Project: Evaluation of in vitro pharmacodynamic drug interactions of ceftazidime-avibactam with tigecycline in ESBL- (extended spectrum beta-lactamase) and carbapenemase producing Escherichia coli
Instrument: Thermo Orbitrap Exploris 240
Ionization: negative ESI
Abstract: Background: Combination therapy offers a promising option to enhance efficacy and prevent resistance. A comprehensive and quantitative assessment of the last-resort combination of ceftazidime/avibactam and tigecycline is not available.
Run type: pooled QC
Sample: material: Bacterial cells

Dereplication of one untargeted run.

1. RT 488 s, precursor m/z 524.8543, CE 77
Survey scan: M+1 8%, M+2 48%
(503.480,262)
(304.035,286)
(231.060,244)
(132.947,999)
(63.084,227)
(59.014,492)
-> Not annotated.

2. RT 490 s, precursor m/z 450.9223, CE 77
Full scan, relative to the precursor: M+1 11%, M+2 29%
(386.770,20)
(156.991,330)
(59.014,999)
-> No annotation.

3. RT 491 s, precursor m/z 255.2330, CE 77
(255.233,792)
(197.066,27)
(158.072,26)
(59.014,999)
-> The ion is C16H31O2-.
Annotated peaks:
m/z 59.014 C2H3O2-
m/z 255.233 C16H31O2- (precursor)
Possible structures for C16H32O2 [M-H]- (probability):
17% tetradecan-2-yl acetate, CCCCCCCCCCCCC(C)OC(C)=O
10% tetradecan-7-yl acetate, CCCCCCCC(CCCCCC)OC(C)=O
9% tetradecan-6-yl acetate, CCCCCCCCC(CCCCC)OC(C)=O
5% tetradecan-4-yl acetate, CCCCCCCCCCC(CCC)OC(C)=O
59% none of these

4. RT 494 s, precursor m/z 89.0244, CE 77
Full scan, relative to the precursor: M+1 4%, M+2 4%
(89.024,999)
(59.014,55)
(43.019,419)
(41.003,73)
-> The ion is C3H5O3-.
Annotated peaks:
m/z 41.003 C2HO- (loss of CH4O2)
m/z 43.019 C2H3O- (loss of CH2O2)
m/z 59.014 C2H3O2- (loss of CH2O)
m/z 89.024 C3H5O3- (precursor)

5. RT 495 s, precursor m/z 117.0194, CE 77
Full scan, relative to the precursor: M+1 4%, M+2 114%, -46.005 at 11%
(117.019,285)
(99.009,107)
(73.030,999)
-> The ion is C4H5O4-.
Annotated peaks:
m/z 73.030 C3H5O2- (loss of CO2)
m/z 99.009 C4H3O3- (loss of H2O)
m/z 117.019 C4H5O4- (precursor)

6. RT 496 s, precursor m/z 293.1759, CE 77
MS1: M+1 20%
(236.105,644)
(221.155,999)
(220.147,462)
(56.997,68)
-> Likely formula C17H26O4 ([M-H]-, ion C17H25O4-).
Annotated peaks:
m/z 220.147 C14H20O2-•
m/z 221.155 C14H21O2- (loss of C3H4O2)
m/z 236.105 C13H16O4-•
Possible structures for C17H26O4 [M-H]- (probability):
36% CC(C)(C)C1=CC(O)(CCC(=O)O)C=C(C(C)(C)C)C1=O
4% CCOC(=O)C1=CC(O)(C(C)(C)C)C(=O)C(C(C)(C)C)=C1
4% (3,5-ditert-butyl-4-hydroxyphenyl) 3-hydroxypropanoate, CC(C)(C)c1cc(OC(=O)CCO)cc(C(C)(C)C)c1O
56% none of these

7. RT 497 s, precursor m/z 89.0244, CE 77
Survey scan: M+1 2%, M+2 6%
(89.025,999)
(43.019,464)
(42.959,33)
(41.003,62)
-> The ion is C3H5O3-.
Annotated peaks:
m/z 41.003 C2HO- (loss of CH4O2)
m/z 43.019 C2H3O- (loss of CH2O2)
m/z 89.025 C3H5O3- (precursor)

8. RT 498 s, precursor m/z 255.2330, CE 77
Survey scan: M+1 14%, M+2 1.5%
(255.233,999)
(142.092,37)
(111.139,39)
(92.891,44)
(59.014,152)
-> The ion is C16H31O2-.
Annotated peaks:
m/z 59.014 C2H3O2-
m/z 255.233 C16H31O2- (precursor)
Possible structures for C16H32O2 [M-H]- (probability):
14% tetradecan-2-yl acetate, CCCCCCCCCCCCC(C)OC(C)=O
7% Tetradecyl acetate, CCCCCCCCCCCCCCOC(C)=O
5% tetradecan-6-yl acetate, CCCCCCCCC(CCCCC)OC(C)=O
5% tetradecan-7-yl acetate, CCCCCCCC(CCCCCC)OC(C)=O
69% none of these

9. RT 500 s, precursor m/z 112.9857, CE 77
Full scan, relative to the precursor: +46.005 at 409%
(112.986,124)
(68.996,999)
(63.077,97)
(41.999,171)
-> Likely formula C2HF3O2 ([M-H]-, ion C2F3O2-). Likely class: Carboxylic acids and derivatives.
Annotated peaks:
m/z 68.996 CF3- (loss of CO2)
m/z 112.986 C2F3O2- (precursor)
Possible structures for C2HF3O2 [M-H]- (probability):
49% Trifluoroacetic acid, O=C(O)C(F)(F)F
11% 2,2-difluoro-2-hydroxyacetyl fluoride, O=C(F)C(O)(F)F
4% 3,3,4-trifluorodioxetane, FC1OOC1(F)F
36% none of these

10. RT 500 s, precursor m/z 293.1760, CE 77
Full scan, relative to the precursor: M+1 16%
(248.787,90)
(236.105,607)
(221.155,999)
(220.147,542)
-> Likely formula C17H26O4 ([M-H]-, ion C17H25O4-).
Annotated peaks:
m/z 220.147 C14H20O2-•
m/z 221.155 C14H21O2- (loss of C3H4O2)
m/z 236.105 C13H16O4-•
Possible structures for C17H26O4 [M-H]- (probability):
36% CC(C)(C)C1=CC(O)(CCC(=O)O)C=C(C(C)(C)C)C1=O
4% CCOC(=O)C1=CC(O)(C(C)(C)C)C(=O)C(C(C)(C)C)=C1
4% (3,5-ditert-butyl-4-hydroxyphenyl) 3-hydroxypropanoate, CC(C)(C)c1cc(OC(=O)CCO)cc(C(C)(C)C)c1O
56% none of these

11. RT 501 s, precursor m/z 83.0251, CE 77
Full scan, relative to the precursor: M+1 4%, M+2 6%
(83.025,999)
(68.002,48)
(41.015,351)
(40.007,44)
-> Likely formula C3H4N2O ([M-H]-, ion C3H3N2O-).
Annotated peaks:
m/z 68.002 C2N2O-•
m/z 83.025 C3H3N2O- (precursor)
Possible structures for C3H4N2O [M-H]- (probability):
43% N-cyanoacetamide, CC(=O)NC#N
57% none of these

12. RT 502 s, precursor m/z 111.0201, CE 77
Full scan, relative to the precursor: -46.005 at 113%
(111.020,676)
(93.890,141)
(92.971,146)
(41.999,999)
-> The ion is C4H3N2O2-.
Annotated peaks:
m/z 41.999 CNO- (loss of C3H3NO)
m/z 111.020 C4H3N2O2- (precursor)

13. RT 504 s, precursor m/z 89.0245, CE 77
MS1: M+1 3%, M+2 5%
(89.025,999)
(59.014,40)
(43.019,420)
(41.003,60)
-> The ion is C3H5O3-.
Annotated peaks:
m/z 41.003 C2HO- (loss of CH4O2)
m/z 43.019 C2H3O- (loss of CH2O2)
m/z 59.014 C2H3O2- (loss of CH2O)
m/z 89.025 C3H5O3- (precursor)

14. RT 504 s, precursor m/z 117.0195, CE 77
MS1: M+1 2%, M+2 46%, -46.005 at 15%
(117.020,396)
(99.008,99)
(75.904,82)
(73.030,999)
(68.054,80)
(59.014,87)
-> The ion is C4H5O4-.
Annotated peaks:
m/z 59.014 C2H3O2- (loss of C2H2O2)
m/z 73.030 C3H5O2- (loss of CO2)
m/z 99.008 C4H3O3- (loss of H2O)
m/z 117.020 C4H5O4- (precursor)

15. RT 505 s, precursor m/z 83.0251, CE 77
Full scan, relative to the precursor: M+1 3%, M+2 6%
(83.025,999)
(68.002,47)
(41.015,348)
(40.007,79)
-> Likely formula C3H4N2O ([M-H]-, ion C3H3N2O-).
Annotated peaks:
m/z 68.002 C2N2O-•
m/z 83.025 C3H3N2O- (precursor)
Possible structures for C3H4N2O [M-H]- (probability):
43% N-cyanoacetamide, CC(=O)NC#N
57% none of these

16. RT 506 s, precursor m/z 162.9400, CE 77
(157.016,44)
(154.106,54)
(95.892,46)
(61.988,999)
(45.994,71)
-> Unassigned.

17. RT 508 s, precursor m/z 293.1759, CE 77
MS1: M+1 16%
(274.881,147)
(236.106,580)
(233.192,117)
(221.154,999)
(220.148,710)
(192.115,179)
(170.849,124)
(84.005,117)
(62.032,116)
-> Level 4: C17H25O4-.
Annotated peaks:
m/z 192.115 C12H16O2-•
m/z 220.148 C14H20O2-•
m/z 221.154 C14H21O2- (loss of C3H4O2)
m/z 236.106 C13H16O4-•

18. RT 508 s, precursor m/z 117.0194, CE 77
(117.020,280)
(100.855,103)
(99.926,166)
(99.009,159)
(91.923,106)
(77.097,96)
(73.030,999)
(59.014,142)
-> The ion is C4H5O4-.
Annotated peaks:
m/z 59.014 C2H3O2- (loss of C2H2O2)
m/z 73.030 C3H5O2- (loss of CO2)
m/z 99.009 C4H3O3- (loss of H2O)
m/z 117.020 C4H5O4- (precursor)

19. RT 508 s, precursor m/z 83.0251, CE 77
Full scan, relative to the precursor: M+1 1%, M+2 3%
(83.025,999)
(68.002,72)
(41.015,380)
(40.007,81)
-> Likely formula C3H4N2O ([M-H]-, ion C3H3N2O-).
Annotated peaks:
m/z 68.002 C2N2O-•
m/z 83.025 C3H3N2O- (precursor)
Possible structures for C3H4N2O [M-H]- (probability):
43% N-cyanoacetamide, CC(=O)NC#N
57% none of these

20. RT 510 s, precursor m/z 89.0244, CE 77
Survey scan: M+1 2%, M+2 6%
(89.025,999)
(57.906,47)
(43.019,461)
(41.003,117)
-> The ion is C3H5O3-.
Annotated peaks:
m/z 41.003 C2HO- (loss of CH4O2)
m/z 43.019 C2H3O- (loss of CH2O2)
m/z 89.025 C3H5O3- (precursor)
